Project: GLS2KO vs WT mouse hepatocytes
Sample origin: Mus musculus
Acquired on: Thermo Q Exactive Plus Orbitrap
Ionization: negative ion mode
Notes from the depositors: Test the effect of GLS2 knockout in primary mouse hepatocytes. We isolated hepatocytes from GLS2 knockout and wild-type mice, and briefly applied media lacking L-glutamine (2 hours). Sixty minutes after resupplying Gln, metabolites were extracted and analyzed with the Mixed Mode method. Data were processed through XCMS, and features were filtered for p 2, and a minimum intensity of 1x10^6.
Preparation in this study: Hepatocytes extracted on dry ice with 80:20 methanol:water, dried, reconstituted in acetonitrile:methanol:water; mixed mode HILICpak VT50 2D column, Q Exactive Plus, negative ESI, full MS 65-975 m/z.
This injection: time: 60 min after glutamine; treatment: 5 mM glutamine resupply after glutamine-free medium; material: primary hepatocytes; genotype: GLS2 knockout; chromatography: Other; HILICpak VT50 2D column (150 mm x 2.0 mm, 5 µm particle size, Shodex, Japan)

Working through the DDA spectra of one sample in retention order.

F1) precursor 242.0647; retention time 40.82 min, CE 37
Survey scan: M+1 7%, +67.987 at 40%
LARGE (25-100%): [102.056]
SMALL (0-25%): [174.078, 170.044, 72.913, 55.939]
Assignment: Ion C8H13NNaO6-, likely [M-H+HCOONa]- of C7H13NO4; structure open. This ion alone may not settle the call.
Fragment ions: 102.056 = C4H8NO2-; 170.044 = C5H9NNaO4- (loss of C3H4O2); 174.078 = C7H12NO4- (loss of CHNaO2)

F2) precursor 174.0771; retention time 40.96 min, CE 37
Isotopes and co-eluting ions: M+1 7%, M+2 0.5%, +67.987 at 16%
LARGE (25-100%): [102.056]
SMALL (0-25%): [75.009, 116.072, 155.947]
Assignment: Ion C7H12NO4-, likely [M-H]- of C7H13NO4; structure open. Likely class: Carboxylic acids and derivatives.
Fragment ions: 75.009 = C2H3O3- (loss of C5H9NO); 102.056 = C4H8NO2- (loss of C3H4O2)

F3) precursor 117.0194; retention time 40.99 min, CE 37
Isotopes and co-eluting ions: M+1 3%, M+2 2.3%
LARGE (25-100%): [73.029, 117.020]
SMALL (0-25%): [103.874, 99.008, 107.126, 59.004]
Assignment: Ion C4H5O4-, likely [M-H]- of C4H6O4; structure open.
Fragment ions: 73.029 = C3H5O2- (loss of CO2); 99.008 = C4H3O3- (loss of H2O); 117.020 = precursor
Candidates for C4H6O4 [M-H]-, with the chance of each: 0.08 Succinic acid, O=C(O)CCC(=O)O; 0.07 CC(O)C(=O)C(=O)O; 0.03 Methylmalonic acid, CC(C(=O)O)C(=O)O; 0.82 something else

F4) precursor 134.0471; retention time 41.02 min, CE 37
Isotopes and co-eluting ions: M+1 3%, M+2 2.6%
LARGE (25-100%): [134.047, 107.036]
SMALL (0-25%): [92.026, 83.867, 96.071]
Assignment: Ion C5H4N5-, likely [M-H]- of C5H5N5; structure open.
Fragment ions: 92.026 = C4H2N3- (loss of CH2N2); 107.036 = C4H3N4- (loss of HCN); 134.047 = precursor
Candidates for C5H5N5 [M-H]-, with the chance of each: 0.30 Adenine, Nc1nc[nH]c2ncnc1-2; 0.05 1H-Pyrazolo[3,4-d]pyrimidin-4-amine, Nc1ncnc2[nH]ncc12; 0.65 something else

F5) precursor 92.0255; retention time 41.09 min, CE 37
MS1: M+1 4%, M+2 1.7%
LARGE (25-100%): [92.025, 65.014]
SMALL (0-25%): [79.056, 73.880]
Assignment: Ion C4H2N3-, likely [M-H]- of C4H3N3; structure open.
Fragment ions: 65.014 = C3HN2- (loss of HCN); 92.025 = precursor
Candidates for C4H3N3 [M-H]-, with the chance of each: 0.11 2-(aminomethylidene)propanedinitrile, N#CC(C#N)=CN; 0.89 something else

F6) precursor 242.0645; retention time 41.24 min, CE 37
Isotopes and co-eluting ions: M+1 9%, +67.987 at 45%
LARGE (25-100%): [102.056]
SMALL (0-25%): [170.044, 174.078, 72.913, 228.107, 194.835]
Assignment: Ion C8H13NNaO6-, likely [M-H+HCOONa]- of C7H13NO4; structure open. Likely class: Carboxylic acids and derivatives. This ion alone may not settle the call.
Fragment ions: 102.056 = C4H8NO2-; 170.044 = C5H9NNaO4- (loss of C3H4O2); 174.078 = C7H12NO4- (loss of CHNaO2)

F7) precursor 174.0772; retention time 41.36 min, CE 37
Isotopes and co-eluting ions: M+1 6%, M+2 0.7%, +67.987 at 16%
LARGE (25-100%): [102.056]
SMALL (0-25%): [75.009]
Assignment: Ion C7H12NO4-, likely [M-H]- of C7H13NO4; structure open. Likely class: Carboxylic acids and derivatives.
Fragment ions: 75.009 = C2H3O3- (loss of C5H9NO); 102.056 = C4H8NO2- (loss of C3H4O2)

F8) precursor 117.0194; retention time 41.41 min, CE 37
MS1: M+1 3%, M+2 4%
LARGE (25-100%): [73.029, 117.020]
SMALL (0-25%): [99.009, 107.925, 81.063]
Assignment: Ion C4H5O4-, likely [M-H]- of C4H6O4; structure open.
Fragment ions: 73.029 = C3H5O2- (loss of CO2); 99.009 = C4H3O3- (loss of H2O); 117.020 = precursor
Candidates for C4H6O4 [M-H]-, with the chance of each: 0.48 Succinic acid, O=C(O)CCC(=O)O; 0.52 something else
